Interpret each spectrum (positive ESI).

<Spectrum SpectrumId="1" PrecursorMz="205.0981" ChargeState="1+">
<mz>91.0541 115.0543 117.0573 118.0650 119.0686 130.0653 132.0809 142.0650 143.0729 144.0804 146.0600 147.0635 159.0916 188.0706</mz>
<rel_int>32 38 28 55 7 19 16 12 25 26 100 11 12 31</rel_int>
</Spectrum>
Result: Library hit: Tryptophan; C11H12N2O2; [M+H]+; NC(Cc1c[nH]c2ccccc12)C(=O)O. RT = 187 s.
Assigned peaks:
  91.0541 C7H7+
  115.0543 C9H7+
  118.0650 C8H8N+ (piece *c1c[nH]c2ccccc12)
  130.0653 C9H8N+ indolylmethyl (quinolinium)
  132.0809 C9H10N+ (piece *Cc1c[nH]c2ccccc12)
  142.0650 C10H8N+
  144.0804 C10H10N+
  146.0600 C9H8NO+
  159.0916 C10H11N2+ tryptophan immonium
  188.0706 C11H10NO2+

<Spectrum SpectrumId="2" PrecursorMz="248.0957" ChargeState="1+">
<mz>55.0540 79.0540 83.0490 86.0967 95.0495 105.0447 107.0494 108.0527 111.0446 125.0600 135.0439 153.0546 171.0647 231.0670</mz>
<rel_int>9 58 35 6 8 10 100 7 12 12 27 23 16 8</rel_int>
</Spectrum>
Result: The ion is C10H18NO4S+. RT = 187 s.
Assigned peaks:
  55.0540 C4H7+
  79.0540 C6H7+
  83.0490 C5H7O+
  95.0495 C6H7O+
  107.0494 C7H7O+
  111.0446 C6H7O2+
  125.0600 C7H9O2+
  135.0439 C8H7O2+
  153.0546 C8H9O3+
  171.0647 C8H11O4+
  231.0670 C10H15O4S+

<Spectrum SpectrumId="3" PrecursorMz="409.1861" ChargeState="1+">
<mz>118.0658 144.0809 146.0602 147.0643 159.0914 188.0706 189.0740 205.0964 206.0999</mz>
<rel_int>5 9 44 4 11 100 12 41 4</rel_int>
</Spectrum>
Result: The ion is C22H25N4O4+. RT = 188 s.
Structure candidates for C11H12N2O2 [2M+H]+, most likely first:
  Tryptophan, NC(Cc1c[nH]c2ccccc12)C(=O)O (0.30)
  not listed (0.70)
Assigned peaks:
  118.0658 C8H8N+
  144.0809 C10H10N+
  146.0602 C9H8NO+
  159.0914 C10H11N2+
  188.0706 C11H10NO2+
  205.0964 C11H13N2O2+

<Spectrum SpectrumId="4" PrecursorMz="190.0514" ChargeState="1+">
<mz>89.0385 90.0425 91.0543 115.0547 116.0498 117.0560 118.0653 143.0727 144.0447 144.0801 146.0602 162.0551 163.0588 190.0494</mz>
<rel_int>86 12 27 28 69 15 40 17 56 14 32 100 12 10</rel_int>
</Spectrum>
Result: Likely formula C10H7NO3 ([M+H]+, ion C10H8NO3+). RT = 193 s.
Structure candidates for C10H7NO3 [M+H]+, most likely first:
  Kynurenic acid, O=C(O)c1cc(=O)c2ccccc2[nH]1 (0.30)
  3-Hydroxyquinoline-2-carboxylic acid, O=C(O)c1nc2ccccc2cc1O (0.11)
  8-hydroxy-2-quinolinecarboxylic acid, O=C(O)c1ccc2cccc(O)c2n1 (0.08)
  not listed (0.51)
Assigned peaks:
  89.0385 C7H5+
  91.0543 C7H7+
  115.0547 C9H7+
  116.0498 C8H6N+
  118.0653 C8H8N+
  144.0447 C9H6NO+
  146.0602 C9H8NO+
  162.0551 C9H8NO2+
  190.0494 precursor

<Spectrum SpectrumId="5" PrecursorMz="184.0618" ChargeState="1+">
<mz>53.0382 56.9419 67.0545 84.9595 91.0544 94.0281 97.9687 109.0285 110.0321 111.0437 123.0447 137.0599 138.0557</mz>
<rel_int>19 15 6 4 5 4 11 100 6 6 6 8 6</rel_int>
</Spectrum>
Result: The ion is C8H10NO4+. RT = 193 s.
Assigned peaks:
  53.0382 C4H5+
  67.0545 C5H7+
  91.0544 C7H7+
  94.0281 C5H4NO+
  109.0285 C6H5O2+
  111.0437 C6H7O2+
  123.0447 C7H7O2+
  138.0557 C7H8NO2+

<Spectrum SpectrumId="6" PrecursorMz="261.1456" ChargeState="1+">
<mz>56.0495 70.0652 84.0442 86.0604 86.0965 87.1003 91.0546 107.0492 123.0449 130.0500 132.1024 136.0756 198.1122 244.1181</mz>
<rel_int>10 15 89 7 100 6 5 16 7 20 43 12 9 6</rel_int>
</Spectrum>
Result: Level 3: C11H20N2O5 | [M+H]+ | gamma-Glutamylleucine or isomer | CC(C)CC(NC(=O)CCC(N)C(=O)O)C(=O)O. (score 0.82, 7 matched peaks). RT = 197 s.
Assigned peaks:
  56.0495 C3H6N+
  84.0442 C4H6NO+
  86.0604 C4H8NO+
  86.0965 C5H12N+
  130.0500 C5H8NO3+
  132.1024 C6H14NO2+
  198.1122 C10H16NO3+
  244.1181 C11H18NO5+

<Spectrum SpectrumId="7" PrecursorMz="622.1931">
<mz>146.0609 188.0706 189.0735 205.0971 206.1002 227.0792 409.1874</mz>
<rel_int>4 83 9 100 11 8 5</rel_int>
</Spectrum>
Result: No annotation. RT = 200 s

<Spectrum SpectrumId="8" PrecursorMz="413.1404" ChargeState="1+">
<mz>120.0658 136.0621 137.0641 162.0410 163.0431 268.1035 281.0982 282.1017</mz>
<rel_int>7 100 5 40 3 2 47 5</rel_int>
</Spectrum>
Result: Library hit: N6-Threonylcarbamoyladenosine; C15H20N6O8; [M+H]+; CC(O)C(NC(=O)Nc1ncnc2c1ncn2C1OC(CO)C(O)C1O)C(=O)O. RT = 215 s.
Assigned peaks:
  120.0658 C4H10NO3+ (piece *NC(C(=O)O)C(C)O)

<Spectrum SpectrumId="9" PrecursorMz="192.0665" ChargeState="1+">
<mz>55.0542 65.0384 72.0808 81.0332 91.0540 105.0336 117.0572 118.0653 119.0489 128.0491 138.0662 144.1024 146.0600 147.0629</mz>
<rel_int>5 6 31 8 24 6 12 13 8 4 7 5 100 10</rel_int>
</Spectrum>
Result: C10H9NO3, [M+H]+: 5-hydroxyindole-3-acetic acid or an isomer (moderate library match). [nH]1cc(CC(=O)O)c2cc(O)ccc12. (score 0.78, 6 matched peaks). RT = 215 s.
Assigned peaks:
  91.0540 C7H7+
  118.0653 C8H8N+
  119.0489 C8H7O+
  128.0491 C9H6N+
  146.0600 C9H8NO+

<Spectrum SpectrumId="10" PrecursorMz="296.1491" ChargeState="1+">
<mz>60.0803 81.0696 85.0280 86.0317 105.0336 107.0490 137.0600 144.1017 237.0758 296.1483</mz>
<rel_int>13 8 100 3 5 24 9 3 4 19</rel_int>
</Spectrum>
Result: The ion is C15H22NO5+. RT = 215 s.
Structure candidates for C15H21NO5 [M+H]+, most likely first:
  4-hydroxyphenylacetoylcarnitine, C[N+](C)(C)CC(CC(=O)[O-])OC(=O)Cc1ccc(O)cc1 (0.23)
  C[N+](C)(C)CC(CC(=O)[O-])OC(=O)Cc1cccc(O)c1 (in silico) (0.03)
  not listed (0.74)
Assigned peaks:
  60.0803 C3H10N+
  81.0696 C6H9+
  85.0280 C4H5O2+
  105.0336 C7H5O+
  107.0490 C7H7O+
  137.0600 C8H9O2+
  296.1483 precursor

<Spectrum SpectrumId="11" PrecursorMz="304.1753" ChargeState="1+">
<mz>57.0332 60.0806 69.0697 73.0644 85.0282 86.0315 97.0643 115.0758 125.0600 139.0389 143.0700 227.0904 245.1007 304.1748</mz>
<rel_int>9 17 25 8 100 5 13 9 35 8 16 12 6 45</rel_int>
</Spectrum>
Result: [M+H]+ of CAR 7:1;O2, C14H25NO6 (rule-based lipid annotation). Only the carbons, unsaturation and extra oxygens of the chain are known. RT = 216 s.
Assigned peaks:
  57.0332 C3H5O+
  60.0806 C3H10N+
  69.0697 C5H9+
  73.0644 C4H9O+
  85.0282 C4H5O2+
  97.0643 C6H9O+
  115.0758 C6H11O2+
  125.0600 C7H9O2+
  139.0389 C7H7O3+
  143.0700 C7H11O3+
  227.0904 C11H15O5+
  245.1007 C11H17O6+
  304.1748 precursor

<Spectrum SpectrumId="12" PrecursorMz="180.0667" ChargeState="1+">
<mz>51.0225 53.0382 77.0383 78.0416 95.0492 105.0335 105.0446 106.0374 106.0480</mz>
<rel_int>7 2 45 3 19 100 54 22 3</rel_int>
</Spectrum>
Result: The ion is C9H10NO3+. RT = 217 s.
Assigned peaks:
  51.0225 C4H3+
  77.0383 C6H5+
  95.0492 C6H7O+
  105.0335 C7H5O+

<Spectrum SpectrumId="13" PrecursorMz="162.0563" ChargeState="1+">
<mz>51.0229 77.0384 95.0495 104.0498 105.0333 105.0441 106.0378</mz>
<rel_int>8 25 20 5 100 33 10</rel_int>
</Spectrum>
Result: The ion is C9H8NO2+. RT = 218 s.
Assigned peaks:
  51.0229 C4H3+
  77.0384 C6H5+
  95.0495 C6H7O+
  104.0498 C7H6N+
  105.0333 C7H5O+

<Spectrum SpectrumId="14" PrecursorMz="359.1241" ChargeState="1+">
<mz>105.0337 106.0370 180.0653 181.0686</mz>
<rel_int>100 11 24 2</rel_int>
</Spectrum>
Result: The ion is C18H19N2O6+. RT = 219 s.
Structure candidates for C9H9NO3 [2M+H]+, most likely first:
  Hippuric acid, O=C(O)CNC(=O)c1ccccc1 (0.30)
  not listed (0.70)
Assigned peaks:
  105.0337 C7H5O+
  180.0653 C9H10NO3+

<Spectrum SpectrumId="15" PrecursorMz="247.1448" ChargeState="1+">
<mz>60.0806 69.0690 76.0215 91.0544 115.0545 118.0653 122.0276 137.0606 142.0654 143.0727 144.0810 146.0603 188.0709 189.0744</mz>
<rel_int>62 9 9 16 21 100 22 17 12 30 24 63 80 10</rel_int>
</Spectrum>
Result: Neutral formula C14H18N2O2 ([M+H]+); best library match Hypaphorine, SMILES C[N+](C)(C)C(Cc1c[nH]c2ccccc12)C(=O)[O-]. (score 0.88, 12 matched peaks). RT = 219 s.
Assigned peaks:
  60.0806 C3H10N+ protonated trimethylamine
  91.0544 C7H7+
  115.0545 C9H7+
  118.0653 C8H8N+ (piece *c1c[nH]c2ccccc12)
  142.0654 C10H8N+
  144.0810 C10H10N+
  146.0603 C9H8NO+
  188.0709 C11H10NO2+

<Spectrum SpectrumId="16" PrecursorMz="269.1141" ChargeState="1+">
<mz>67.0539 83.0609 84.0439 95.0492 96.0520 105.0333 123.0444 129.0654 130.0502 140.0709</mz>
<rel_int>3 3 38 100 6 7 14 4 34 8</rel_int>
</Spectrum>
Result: Likely formula C12H16N2O5 ([M+H]+, ion C12H17N2O5+). RT = 220 s.
Assigned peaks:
  84.0439 C4H6NO+
  95.0492 C6H7O+
  105.0333 C7H5O+
  123.0444 C7H7O2+
  129.0654 C5H9N2O2+
  130.0502 C5H8NO3+
  140.0709 C7H10NO2+

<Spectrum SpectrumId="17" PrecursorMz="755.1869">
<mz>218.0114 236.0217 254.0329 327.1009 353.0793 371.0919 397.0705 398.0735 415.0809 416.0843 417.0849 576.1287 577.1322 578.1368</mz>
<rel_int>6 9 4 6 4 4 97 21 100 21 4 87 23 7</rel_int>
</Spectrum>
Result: No annotation. RT = 222 s

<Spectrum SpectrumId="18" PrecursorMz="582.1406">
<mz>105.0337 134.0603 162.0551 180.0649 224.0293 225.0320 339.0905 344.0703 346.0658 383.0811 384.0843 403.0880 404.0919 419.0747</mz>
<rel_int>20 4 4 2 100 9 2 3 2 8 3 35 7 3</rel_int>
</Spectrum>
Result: Unassigned. RT = 223 s

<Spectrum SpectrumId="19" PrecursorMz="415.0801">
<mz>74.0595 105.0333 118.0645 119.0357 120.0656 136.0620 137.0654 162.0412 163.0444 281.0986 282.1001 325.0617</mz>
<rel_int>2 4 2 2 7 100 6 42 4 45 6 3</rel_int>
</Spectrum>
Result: Not annotated. RT = 224 s

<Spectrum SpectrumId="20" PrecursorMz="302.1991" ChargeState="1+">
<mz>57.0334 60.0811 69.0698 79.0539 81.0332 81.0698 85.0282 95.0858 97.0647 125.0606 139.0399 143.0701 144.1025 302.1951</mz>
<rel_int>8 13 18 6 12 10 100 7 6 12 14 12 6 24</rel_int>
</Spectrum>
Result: Lipid: CAR 8:1;O (C15H27NO5, [M+H]+). RT = 224 s.
Assigned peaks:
  57.0334 C3H5O+
  60.0811 C3H10N+
  69.0698 C5H9+
  79.0539 C6H7+
  81.0332 C5H5O+
  81.0698 C6H9+
  85.0282 C4H5O2+
  95.0858 C7H11+
  97.0647 C6H9O+
  125.0606 C7H9O2+
  139.0399 C7H7O3+
  143.0701 C7H11O3+
  144.1025 C7H14NO2+
  302.1951 precursor

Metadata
Source: Homo sapiens
Mass spectrometer: impact II
Sample metadata: dose: High concentration; material: urine; method: reversed-phase, positive mode
Data set: MetaboLights MTBLS1572 - GNPS Comparison of Full-Scan, Data-Dependent, and Data-Independent Acquisition Modes in Liquid Chromatography-Mass Spectrometry Based Untargeted Metabolomics.
